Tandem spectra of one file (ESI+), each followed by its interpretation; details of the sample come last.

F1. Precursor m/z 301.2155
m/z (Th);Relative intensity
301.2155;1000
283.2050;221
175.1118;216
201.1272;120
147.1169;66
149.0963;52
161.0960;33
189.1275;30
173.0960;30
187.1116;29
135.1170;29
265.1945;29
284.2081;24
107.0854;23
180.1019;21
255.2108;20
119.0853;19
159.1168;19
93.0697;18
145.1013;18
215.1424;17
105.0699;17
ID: The ion is C20H29O2+. May be an in-source fragment. Estimated probability 1.00. RT = 242 s.
Assigned peaks: 93.0697: C7H9+; 105.0699: C8H9+; 107.0854: C8H11+; 119.0853: C9H11+; 135.1170: C10H15+; 145.1013: C11H13+; 147.1169: C11H15+; 149.0963: C10H13O+; 159.1168: C12H15+; 161.0960: C11H13O+; 173.0960: C12H13O+; 175.1118: C12H15O+; 187.1116: C13H15O+; 189.1275: C13H17O+; 201.1272: C14H17O+; 215.1424: C15H19O+; 255.2108: C19H27+; 265.1945: C20H25+; 283.2050: C20H27O+; 301.2155: C20H29O2+ precursor

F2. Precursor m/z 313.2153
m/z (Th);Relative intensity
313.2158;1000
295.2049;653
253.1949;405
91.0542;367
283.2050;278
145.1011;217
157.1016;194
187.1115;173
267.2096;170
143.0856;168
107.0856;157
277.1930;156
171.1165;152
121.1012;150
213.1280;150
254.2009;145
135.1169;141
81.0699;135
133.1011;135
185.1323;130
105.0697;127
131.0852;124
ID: The ion is C21H29O2+. Estimated probability 1.00. RT = 243 s.
Assigned peaks: 81.0699: C6H9+; 91.0542: C7H7+; 105.0697: C8H9+; 107.0856: C8H11+; 121.1012: C9H13+; 131.0852: C10H11+; 133.1011: C10H13+; 135.1169: C10H15+; 143.0856: C11H11+; 145.1011: C11H13+; 157.1016: C12H13+; 171.1165: C13H15+; 185.1323: C14H17+; 187.1115: C13H15O+; 213.1280: C15H17O+; 253.1949: C19H25+; 283.2050: C20H27O+; 295.2049: C21H27O+; 313.2158: C21H29O2+ precursor

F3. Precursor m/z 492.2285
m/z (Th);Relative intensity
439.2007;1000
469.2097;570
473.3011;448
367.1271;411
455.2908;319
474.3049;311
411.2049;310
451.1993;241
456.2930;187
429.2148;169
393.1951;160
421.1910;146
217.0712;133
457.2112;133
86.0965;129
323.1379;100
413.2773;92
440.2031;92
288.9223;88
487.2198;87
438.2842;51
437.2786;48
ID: Not annotated. RT = 243 s

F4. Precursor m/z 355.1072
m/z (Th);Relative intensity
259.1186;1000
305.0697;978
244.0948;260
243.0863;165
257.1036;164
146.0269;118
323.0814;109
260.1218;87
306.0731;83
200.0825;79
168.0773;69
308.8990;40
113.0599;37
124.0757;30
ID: Likely formula C14H18N4O5S ([M+H]+, ion C14H19N4O5S+). Estimated probability 0.96. RT = 243 s.
Assigned peaks: 146.0269: C5H8NO2S+; 168.0773: C7H10N3O2+; 200.0825: C11H10N3O+; 244.0948: C12H12N4O2+•; 257.1036: C13H13N4O2+; 259.1186: C13H15N4O2+; 305.0697: C13H13N4O3S+; 323.0814: C13H15N4O4S+

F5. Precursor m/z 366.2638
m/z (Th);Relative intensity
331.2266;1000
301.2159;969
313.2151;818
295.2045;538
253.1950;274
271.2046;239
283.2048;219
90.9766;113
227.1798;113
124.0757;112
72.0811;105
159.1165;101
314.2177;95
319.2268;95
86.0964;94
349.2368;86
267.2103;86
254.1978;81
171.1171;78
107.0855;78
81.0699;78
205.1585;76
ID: Likely formula C21H32O4 ([M+NH4]+, ion C21H36NO4+). Estimated probability 0.99. RT = 243 s.
Structure candidates for C21H32O4 [M+NH4]+, most likely first: CC12CCC(=O)CC1CCC1C2CCC2(C)C1CCC2(O)C(=O)CO (30%); CC12CCC(=O)CC1CCC1C2CCC2(C)C1CCC2(O)CC(=O)O (21%); none of these (49%)
Assigned peaks: 81.0699: C6H9+; 107.0855: C8H11+; 159.1165: C12H15+; 171.1171: C13H15+; 205.1585: C14H21O+; 253.1950: C19H25+; 267.2103: C20H27+; 283.2048: C20H27O+; 301.2159: C20H29O2+; 313.2151: C21H29O2+; 319.2268: C20H31O3+; 331.2266: C21H31O3+; 349.2368: C21H33O4+

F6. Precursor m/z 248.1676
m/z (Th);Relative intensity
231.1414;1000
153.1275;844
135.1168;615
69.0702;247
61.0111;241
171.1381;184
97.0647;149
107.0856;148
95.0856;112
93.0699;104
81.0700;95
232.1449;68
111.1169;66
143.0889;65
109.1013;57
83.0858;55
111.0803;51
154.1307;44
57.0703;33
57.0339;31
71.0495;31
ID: The ion is C12H26NO2S+. Estimated probability 0.98. RT = 246 s.
Assigned peaks: 61.0111: C2H5S+; 69.0702: C5H9+; 81.0700: C6H9+; 83.0858: C6H11+; 93.0699: C7H9+; 95.0856: C7H11+; 97.0647: C6H9O+; 107.0856: C8H11+; 109.1013: C8H13+; 111.0803: C7H11O+; 111.1169: C8H15+; 135.1168: C10H15+; 143.0889: C8H15S+; 153.1275: C10H17O+; 171.1381: C10H19O2+; 231.1414: C12H23O2S+

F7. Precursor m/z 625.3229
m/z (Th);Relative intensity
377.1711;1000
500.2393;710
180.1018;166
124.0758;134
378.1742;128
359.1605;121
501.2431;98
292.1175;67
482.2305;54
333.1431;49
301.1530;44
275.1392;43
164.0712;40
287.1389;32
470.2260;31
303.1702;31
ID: Likely formula C33H44N4O8 ([M+H]+, ion C33H45N4O8+). Estimated probability 0.94. RT = 247 s.
Assigned peaks: 124.0758: C7H10NO+; 180.1018: C10H14NO2+; 275.1392: C15H19N2O3+; 292.1175: C15H18NO5+; 359.1605: C19H23N2O5+; 377.1711: C19H25N2O6+; 500.2393: C26H34N3O7+

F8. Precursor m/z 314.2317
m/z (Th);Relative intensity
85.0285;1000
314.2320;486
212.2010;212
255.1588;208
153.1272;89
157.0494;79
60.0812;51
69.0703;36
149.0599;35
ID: acylcarnitine; CAR 10:1; C17H31NO4; [M+H]+. RT = 253 s.
Assigned peaks: 60.0812: C3H10N+; 85.0285: C4H5O2+; 153.1272: C10H17O+; 157.0494: C7H9O4+; 212.2010: C13H26NO+; 255.1588: C14H23O4+; 314.2320: C17H32NO4+ precursor

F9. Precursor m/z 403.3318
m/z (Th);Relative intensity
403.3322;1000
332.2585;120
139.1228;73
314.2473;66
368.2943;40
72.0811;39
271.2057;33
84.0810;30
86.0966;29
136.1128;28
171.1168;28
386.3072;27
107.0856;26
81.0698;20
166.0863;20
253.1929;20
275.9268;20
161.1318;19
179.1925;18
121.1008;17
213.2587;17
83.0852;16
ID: Likely formula C25H42N2O2 ([M+H]+, ion C25H43N2O2+). Estimated probability 0.82. RT = 254 s.
Assigned peaks: 72.0811: C4H10N+; 81.0698: C6H9+; 83.0852: C6H11+; 84.0810: C5H10N+; 86.0966: C5H12N+; 107.0856: C8H11+; 121.1008: C9H13+; 136.1128: C9H14N+; 139.1228: C8H15N2+; 161.1318: C12H17+; 166.0863: C9H12NO2+; 171.1168: C13H15+; 213.2587: C15H33+; 271.2057: C19H27O+; 314.2473: C21H32NO+; 332.2585: C21H34NO2+; 368.2943: C25H38NO+; 403.3322: C25H43N2O2+ precursor

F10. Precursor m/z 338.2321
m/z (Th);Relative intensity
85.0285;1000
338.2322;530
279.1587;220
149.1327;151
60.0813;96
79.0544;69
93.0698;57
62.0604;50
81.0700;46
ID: acylcarnitine; CAR 12:3; C19H31NO4; [M+H]+. RT = 254 s.
Assigned peaks: 60.0813: C3H10N+; 62.0604: C2H8NO+; 79.0544: C6H7+; 81.0700: C6H9+; 85.0285: C4H5O2+; 93.0698: C7H9+; 149.1327: C11H17+; 279.1587: C16H23O4+; 338.2322: C19H32NO4+ precursor

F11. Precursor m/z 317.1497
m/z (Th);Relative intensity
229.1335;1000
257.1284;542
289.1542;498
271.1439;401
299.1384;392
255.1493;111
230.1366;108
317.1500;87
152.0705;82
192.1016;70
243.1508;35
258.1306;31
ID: Likely formula C17H20N2O4 ([M+H]+, ion C17H21N2O4+). Likely class: Tetrapyrroles and derivatives. Estimated probability 0.86. RT = 255 s.
Structure candidates for C17H20N2O4 [M+H]+, most likely first: CCC1=C(C)C(=O)NC1=Cc1[nH]c(C=O)c(CCC(=O)O)c1C (in silico) (11%); CCC1=C(C)C(=Cc2[nH]c(C=O)c(CCC(=O)O)c2C)NC1=O (in silico) (5%); none of these (84%)
Assigned peaks: 152.0705: C8H10NO2+; 192.1016: C11H14NO2+; 229.1335: C14H17N2O+; 255.1493: C16H19N2O+; 257.1284: C15H17N2O2+; 271.1439: C16H19N2O2+; 289.1542: C16H21N2O3+; 299.1384: C17H19N2O3+; 317.1500: C17H21N2O4+ precursor

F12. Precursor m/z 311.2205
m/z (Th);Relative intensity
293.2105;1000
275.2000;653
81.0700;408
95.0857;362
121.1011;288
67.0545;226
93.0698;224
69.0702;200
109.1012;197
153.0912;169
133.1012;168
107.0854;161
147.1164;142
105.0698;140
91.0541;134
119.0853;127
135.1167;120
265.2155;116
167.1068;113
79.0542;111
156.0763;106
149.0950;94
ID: The ion is C18H31O4+. Likely class: Fatty Acyls. Estimated probability 1.00. RT = 257 s.
Assigned peaks: 67.0545: C5H7+; 69.0702: C5H9+; 79.0542: C6H7+; 81.0700: C6H9+; 91.0541: C7H7+; 93.0698: C7H9+; 95.0857: C7H11+; 105.0698: C8H9+; 107.0854: C8H11+; 109.1012: C8H13+; 119.0853: C9H11+; 121.1011: C9H13+; 133.1012: C10H13+; 135.1167: C10H15+; 147.1164: C11H15+; 153.0912: C9H13O2+; 167.1068: C10H15O2+; 265.2155: C17H29O2+; 275.2000: C18H27O2+; 293.2105: C18H29O3+

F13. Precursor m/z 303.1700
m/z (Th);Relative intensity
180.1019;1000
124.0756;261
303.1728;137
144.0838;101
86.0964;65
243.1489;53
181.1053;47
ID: Best ion formula, uncertain: C17H23N2O3+. Estimated probability 0.53. RT = 259 s.
Assigned peaks: 86.0964: C5H12N+; 124.0756: C7H10NO+; 180.1019: C10H14NO2+; 243.1489: C15H19N2O+; 303.1728: C17H23N2O3+ precursor

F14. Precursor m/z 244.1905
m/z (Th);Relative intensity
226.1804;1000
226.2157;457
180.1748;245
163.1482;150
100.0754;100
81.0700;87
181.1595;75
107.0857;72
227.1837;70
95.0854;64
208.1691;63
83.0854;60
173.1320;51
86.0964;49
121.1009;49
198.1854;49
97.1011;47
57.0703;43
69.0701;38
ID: Likely formula C13H25NO3 ([M+H]+, ion C13H26NO3+). Estimated probability 0.96. RT = 261 s.
Structure candidates for C13H25NO3 [M+H]+, most likely first: 13-amino-13-oxotridecanoic acid, NC(=O)CCCCCCCCCCCC(=O)O (in silico) (21%); none of these (79%)
Assigned peaks: 57.0703: C4H9+; 81.0700: C6H9+; 83.0854: C6H11+; 86.0964: C5H12N+; 95.0854: C7H11+; 97.1011: C7H13+; 100.0754: C5H10NO+; 107.0857: C8H11+; 121.1009: C9H13+; 163.1482: C12H19+; 173.1320: C13H17+; 180.1748: C12H22N+; 181.1595: C12H21O+; 198.1854: C12H24NO+; 208.1691: C13H22NO+; 226.1804: C13H24NO2+

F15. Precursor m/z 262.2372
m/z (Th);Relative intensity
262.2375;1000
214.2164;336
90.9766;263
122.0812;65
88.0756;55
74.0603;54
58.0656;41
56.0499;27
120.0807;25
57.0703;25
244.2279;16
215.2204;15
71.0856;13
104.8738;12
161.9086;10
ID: The ion is C14H32NO3+. Estimated probability 0.94. RT = 261 s.
Structure candidates for C14H32NO3 [M]+, most likely first: CCCCCCCCCC[N+](O)(CCO)CCO (in silico) (15%); none of these (85%)
Assigned peaks: 56.0499: C3H6N+; 57.0703: C4H9+; 58.0656: C3H8N+; 74.0603: C3H8NO+; 88.0756: C4H10NO+; 122.0812: C4H12NO3+; 214.2164: C13H28NO+; 244.2279: C14H30NO2+; 262.2375: C14H32NO3+ precursor

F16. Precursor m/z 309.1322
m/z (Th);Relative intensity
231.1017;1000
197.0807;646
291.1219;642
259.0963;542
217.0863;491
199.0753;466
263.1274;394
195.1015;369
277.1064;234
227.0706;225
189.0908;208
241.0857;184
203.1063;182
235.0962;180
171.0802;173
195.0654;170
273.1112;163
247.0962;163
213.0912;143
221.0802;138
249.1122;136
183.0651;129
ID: Likely formula C16H20O6 ([M+H]+, ion C16H21O6+). Estimated probability 0.96. RT = 264 s.
Structure candidates for C16H20O6 [M+H]+, most likely first: COC1=C(OC)C(=O)C(CCC2(C)CCC(=O)O2)=C(C)C1=O (30%); COC1=C(OC)C(=O)C(CC=C(C)CCC(=O)O)=C(C)C1=O (17%); COCC12C(=O)C(OC)=CC(=O)C1CC=C(C)C2CC(=O)O (9%); C=CCC1=C(C(C)(C)CC(=O)O)C(=O)C(OC)=C(OC)C1=O (4%); none of these (40%)
Assigned peaks: 171.0802: C12H11O+; 183.0651: C9H11O4+; 189.0908: C12H13O2+; 195.0654: C10H11O4+; 195.1015: C11H15O3+; 197.0807: C10H13O4+; 199.0753: C13H11O2+; 203.1063: C13H15O2+; 213.0912: C14H13O2+; 217.0863: C13H13O3+; 221.0802: C12H13O4+; 227.0706: C14H11O3+; 231.1017: C14H15O3+; 235.0962: C13H15O4+; 241.0857: C15H13O3+; 247.0962: C14H15O4+; 249.1122: C14H17O4+; 259.0963: C15H15O4+; 263.1274: C15H19O4+; 273.1112: C16H17O4+; 277.1064: C15H17O5+; 291.1219: C16H19O5+

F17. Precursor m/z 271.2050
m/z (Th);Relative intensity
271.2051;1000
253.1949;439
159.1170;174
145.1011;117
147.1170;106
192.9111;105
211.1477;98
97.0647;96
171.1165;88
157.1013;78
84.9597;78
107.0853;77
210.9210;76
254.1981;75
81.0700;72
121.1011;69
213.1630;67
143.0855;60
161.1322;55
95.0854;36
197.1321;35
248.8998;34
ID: The ion is C19H27O+. Estimated probability 1.00. RT = 265 s.
Assigned peaks: 81.0700: C6H9+; 95.0854: C7H11+; 97.0647: C6H9O+; 107.0853: C8H11+; 121.1011: C9H13+; 143.0855: C11H11+; 145.1011: C11H13+; 147.1170: C11H15+; 157.1013: C12H13+; 159.1170: C12H15+; 161.1322: C12H17+; 171.1165: C13H15+; 197.1321: C15H17+; 211.1477: C16H19+; 213.1630: C16H21+; 253.1949: C19H25+; 271.2051: C19H27O+ precursor

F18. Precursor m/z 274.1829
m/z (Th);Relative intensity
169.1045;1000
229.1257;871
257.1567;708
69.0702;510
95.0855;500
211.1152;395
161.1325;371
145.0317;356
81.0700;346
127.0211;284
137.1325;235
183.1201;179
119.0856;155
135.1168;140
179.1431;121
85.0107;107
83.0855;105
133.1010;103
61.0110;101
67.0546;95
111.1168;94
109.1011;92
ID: The ion is C14H28NO2S+. Estimated probability 0.93. RT = 266 s.
Assigned peaks: 61.0110: C2H5S+; 67.0546: C5H7+; 69.0702: C5H9+; 81.0700: C6H9+; 83.0855: C6H11+; 85.0107: C4H5S+; 95.0855: C7H11+; 109.1011: C8H13+; 111.1168: C8H15+; 119.0856: C9H11+; 127.0211: C6H7OS+; 133.1010: C10H13+; 135.1168: C10H15+; 137.1325: C10H17+; 145.0317: C6H9O2S+; 161.1325: C12H17+; 169.1045: C10H17S+; 179.1431: C12H19O+; 183.1201: C11H19S+; 211.1152: C12H19OS+; 229.1257: C12H21O2S+; 257.1567: C14H25O2S+

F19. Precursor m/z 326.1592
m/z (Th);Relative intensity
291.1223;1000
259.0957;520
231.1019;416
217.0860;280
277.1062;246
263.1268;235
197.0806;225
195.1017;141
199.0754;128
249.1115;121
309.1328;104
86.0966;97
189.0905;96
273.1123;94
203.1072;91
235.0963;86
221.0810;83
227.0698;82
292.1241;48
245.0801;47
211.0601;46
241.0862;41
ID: The ion is C16H24NO6+. Estimated probability 1.00. RT = 266 s.
Assigned peaks: 189.0905: C12H13O2+; 195.1017: C11H15O3+; 197.0806: C10H13O4+; 199.0754: C13H11O2+; 203.1072: C13H15O2+; 211.0601: C10H11O5+; 217.0860: C13H13O3+; 221.0810: C12H13O4+; 227.0698: C14H11O3+; 231.1019: C14H15O3+; 235.0963: C13H15O4+; 241.0862: C15H13O3+; 245.0801: C14H13O4+; 249.1115: C14H17O4+; 259.0957: C15H15O4+; 263.1268: C15H19O4+; 273.1123: C16H17O4+; 277.1062: C15H17O5+; 291.1223: C16H19O5+; 309.1328: C16H21O6+

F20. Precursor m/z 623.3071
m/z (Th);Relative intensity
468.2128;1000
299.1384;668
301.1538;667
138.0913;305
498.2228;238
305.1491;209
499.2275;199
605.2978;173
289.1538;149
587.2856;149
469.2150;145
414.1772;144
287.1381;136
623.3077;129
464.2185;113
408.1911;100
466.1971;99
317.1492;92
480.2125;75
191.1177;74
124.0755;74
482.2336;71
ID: Likely formula C33H42N4O8 ([M+H]+, ion C33H43N4O8+). Likely class: Tetrapyrroles and derivatives. Estimated probability 0.95. RT = 268 s.
Assigned peaks: 124.0755: C7H10NO+; 138.0913: C8H12NO+; 191.1177: C11H15N2O+; 287.1381: C16H19N2O3+; 289.1538: C16H21N2O3+; 299.1384: C17H19N2O3+; 301.1538: C17H21N2O3+; 305.1491: C16H21N2O4+; 317.1492: C17H21N2O4+; 408.1911: C23H26N3O4+; 414.1772: C22H26N2O6+•; 464.2185: C26H30N3O5+; 466.1971: C25H28N3O6+; 468.2128: C25H30N3O6+; 480.2125: C26H30N3O6+; 482.2336: C31H32NO4+; 498.2228: C26H32N3O7+; 587.2856: C33H39N4O6+; 605.2978: C33H41N4O7+; 623.3077: C33H43N4O8+ precursor

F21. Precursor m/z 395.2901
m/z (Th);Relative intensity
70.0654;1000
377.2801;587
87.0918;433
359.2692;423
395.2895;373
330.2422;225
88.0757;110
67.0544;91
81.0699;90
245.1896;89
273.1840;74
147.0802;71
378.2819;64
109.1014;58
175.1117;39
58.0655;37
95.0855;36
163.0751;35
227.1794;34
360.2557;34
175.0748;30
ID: Likely formula C22H38N2O4 ([M+H]+, ion C22H39N2O4+). Estimated probability 0.84. RT = 268 s.
Assigned peaks: 67.0544: C5H7+; 70.0654: C4H8N+; 81.0699: C6H9+; 87.0918: C4H11N2+; 88.0757: C4H10NO+; 109.1014: C8H13+; 147.0802: C10H11O+; 245.1896: C17H25O+; 330.2422: C21H32NO2+; 359.2692: C22H35N2O2+; 377.2801: C22H37N2O3+; 395.2895: C22H39N2O4+ precursor

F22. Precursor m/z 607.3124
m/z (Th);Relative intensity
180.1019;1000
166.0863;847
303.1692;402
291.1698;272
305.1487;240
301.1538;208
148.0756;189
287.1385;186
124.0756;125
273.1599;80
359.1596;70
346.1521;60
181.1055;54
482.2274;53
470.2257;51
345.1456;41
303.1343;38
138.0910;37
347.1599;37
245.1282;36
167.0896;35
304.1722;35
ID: Likely formula C33H42N4O7 ([M+H]+, ion C33H43N4O7+). Estimated probability 0.96. RT = 271 s.
Assigned peaks: 124.0756: C7H10NO+; 148.0756: C9H10NO+; 166.0863: C9H12NO2+; 180.1019: C10H14NO2+; 273.1599: C16H21N2O2+; 287.1385: C16H19N2O3+; 291.1698: C16H23N2O3+; 301.1538: C17H21N2O3+; 303.1692: C17H23N2O3+; 305.1487: C16H21N2O4+; 345.1456: C18H21N2O5+; 359.1596: C19H23N2O5+; 482.2274: C26H32N3O6+

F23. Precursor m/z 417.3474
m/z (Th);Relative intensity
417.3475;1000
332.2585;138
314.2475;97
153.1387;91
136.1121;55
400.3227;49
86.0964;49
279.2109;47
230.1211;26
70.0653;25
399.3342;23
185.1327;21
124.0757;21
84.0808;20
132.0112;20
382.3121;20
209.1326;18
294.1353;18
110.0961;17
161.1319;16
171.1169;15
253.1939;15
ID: Likely formula C26H44N2O2 ([M+H]+, ion C26H45N2O2+). Estimated probability 0.72. RT = 272 s.
Assigned peaks: 70.0653: C4H8N+; 84.0808: C5H10N+; 86.0964: C5H12N+; 110.0961: C7H12N+; 124.0757: C7H10NO+; 136.1121: C9H14N+; 153.1387: C9H17N2+; 161.1319: C12H17+; 171.1169: C13H15+; 185.1327: C14H17+; 209.1326: C16H17+; 314.2475: C21H32NO+; 332.2585: C21H34NO2+; 417.3475: C26H45N2O2+ precursor

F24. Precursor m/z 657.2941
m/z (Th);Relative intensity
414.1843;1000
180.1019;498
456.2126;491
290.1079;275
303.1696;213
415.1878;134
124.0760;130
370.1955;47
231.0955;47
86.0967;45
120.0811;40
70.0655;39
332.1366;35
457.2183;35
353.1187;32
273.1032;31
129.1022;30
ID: Not annotated. RT = 272 s

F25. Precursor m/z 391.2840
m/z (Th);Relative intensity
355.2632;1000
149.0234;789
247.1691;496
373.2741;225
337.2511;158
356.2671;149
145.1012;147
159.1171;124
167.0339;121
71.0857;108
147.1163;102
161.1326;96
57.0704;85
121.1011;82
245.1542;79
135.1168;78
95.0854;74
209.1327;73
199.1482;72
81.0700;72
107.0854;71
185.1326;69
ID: The ion is C24H39O4+. Estimated probability 1.00. RT = 273 s.
Assigned peaks: 57.0704: C4H9+; 71.0857: C5H11+; 81.0700: C6H9+; 95.0854: C7H11+; 107.0854: C8H11+; 121.1011: C9H13+; 135.1168: C10H15+; 145.1012: C11H13+; 147.1163: C11H15+; 149.0234: C8H5O3+; 159.1171: C12H15+; 161.1326: C12H17+; 167.0339: C8H7O4+; 185.1326: C14H17+; 199.1482: C15H19+; 209.1327: C16H17+; 245.1542: C16H21O2+; 247.1691: C16H23O2+; 355.2632: C24H35O2+; 373.2741: C24H37O3+

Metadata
Source: Homo sapiens
Instrument: Q Exactive
Preparation in this study: Stool (about 30 mg) extracted; C18 reversed-phase LC-MS/MS, positive mode, Q Exactive; 5 µL injection.
Method: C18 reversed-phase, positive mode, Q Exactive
Material: feces
Clinical group: inflammatory bowel disease
Data set: SEED - Hyperbaric
Tags: stool
